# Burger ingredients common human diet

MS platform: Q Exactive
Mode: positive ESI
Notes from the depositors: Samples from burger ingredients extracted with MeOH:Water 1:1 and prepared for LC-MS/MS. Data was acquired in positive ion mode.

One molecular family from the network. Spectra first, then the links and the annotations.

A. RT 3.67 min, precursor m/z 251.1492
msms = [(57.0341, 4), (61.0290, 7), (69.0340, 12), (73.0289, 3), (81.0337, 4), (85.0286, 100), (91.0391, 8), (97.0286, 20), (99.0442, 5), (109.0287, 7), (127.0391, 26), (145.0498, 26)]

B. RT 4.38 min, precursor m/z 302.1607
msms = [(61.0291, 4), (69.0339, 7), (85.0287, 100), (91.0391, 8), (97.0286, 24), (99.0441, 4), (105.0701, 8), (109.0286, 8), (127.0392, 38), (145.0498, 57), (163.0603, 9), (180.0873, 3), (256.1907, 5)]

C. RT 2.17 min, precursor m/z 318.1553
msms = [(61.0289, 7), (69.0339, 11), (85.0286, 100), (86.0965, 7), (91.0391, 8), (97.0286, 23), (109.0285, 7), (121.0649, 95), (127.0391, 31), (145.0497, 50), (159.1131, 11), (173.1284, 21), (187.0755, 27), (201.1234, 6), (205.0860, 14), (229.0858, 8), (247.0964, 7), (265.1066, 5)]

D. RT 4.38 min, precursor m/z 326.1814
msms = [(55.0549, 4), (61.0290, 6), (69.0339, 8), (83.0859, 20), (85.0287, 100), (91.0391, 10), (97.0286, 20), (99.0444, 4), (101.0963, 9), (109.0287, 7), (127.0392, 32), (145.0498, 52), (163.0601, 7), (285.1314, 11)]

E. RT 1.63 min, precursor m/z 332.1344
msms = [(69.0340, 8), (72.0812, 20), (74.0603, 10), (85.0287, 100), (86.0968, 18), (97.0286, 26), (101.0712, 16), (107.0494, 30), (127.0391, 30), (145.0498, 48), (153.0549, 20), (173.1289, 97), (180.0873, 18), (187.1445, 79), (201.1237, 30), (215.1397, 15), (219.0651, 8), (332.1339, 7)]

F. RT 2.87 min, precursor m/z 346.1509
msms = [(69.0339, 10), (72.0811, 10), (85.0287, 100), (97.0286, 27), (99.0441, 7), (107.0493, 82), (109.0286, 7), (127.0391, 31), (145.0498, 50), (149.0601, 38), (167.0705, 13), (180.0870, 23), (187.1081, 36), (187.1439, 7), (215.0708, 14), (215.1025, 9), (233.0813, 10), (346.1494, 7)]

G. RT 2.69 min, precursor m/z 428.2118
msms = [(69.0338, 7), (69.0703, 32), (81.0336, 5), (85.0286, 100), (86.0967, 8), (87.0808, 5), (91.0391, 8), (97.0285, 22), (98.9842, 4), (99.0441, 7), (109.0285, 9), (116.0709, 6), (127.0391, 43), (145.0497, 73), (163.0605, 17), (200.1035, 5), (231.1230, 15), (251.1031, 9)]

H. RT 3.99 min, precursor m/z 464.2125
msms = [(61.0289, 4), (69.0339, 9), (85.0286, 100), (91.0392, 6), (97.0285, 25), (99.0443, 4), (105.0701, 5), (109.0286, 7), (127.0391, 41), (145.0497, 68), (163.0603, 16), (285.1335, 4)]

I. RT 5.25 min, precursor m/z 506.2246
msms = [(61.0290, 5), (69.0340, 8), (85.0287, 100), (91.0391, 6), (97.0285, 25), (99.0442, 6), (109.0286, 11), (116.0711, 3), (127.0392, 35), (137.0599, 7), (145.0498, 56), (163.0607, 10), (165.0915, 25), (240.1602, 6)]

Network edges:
H vs B: delta m/z 162.0518, +C6H10O5
G vs B: delta m/z 126.0511, +C3H10O5
C vs B: delta m/z 15.9946, +O
H vs A: delta m/z 213.0633, +C9H11NO5
H vs D: delta m/z 138.0312, +C7H6O3
I vs H: delta m/z 42.0121, +C2H2O
F vs C: delta m/z 27.9957, +CO
F vs E: delta m/z 14.0165, +CH2

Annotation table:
B: Phenylethyl 2-Glucoside, C14H20O6, [M+NH4]+, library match (level 2). SMILES OCC1OC(OCCc2ccccc2)C(O)C(O)C1O Stereochemistry is not determined. Class: Organooxygen compounds.
H: C20H34NO11+; most likely C20H30O11 as [M+NH4]+. No structure assigned. Class: Organooxygen compounds.
G: C17H34NO11+; most likely C17H30O11 as [M+NH4]+. No structure assigned. Class: Fatty Acyls.
C: Ion formula C14H24NO7+; adduct and structure open. Class: Organooxygen compounds.
A: C11H23O6+; most likely C11H22O6 as [M+H]+. No structure assigned.
D: C13H28NO8+; most likely C13H24O8 as [M+NH4]+. No structure assigned. Class: Fatty Acyls.
I: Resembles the [M+NH4]+ spectrum of a known compound (C=CCc1ccc(OC2OC(COC3OC(CO)C(O)C(O)C3O)C(O)C(O)C2O)c(O)c1, m/z 492.2076); the precursor differs by +CH2. 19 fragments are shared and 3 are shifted. So [M+NH4]+ of C22H32O12. Probably one more CH2 (methylated form or homolog); the site is not known. Treat the relationship as a lead only.
F: Ion formula C15H24NO8+; adduct and structure open. Class: Organooxygen compounds.
E: Ion formula C14H22NO8+; adduct and structure open. Class: Organooxygen compounds.
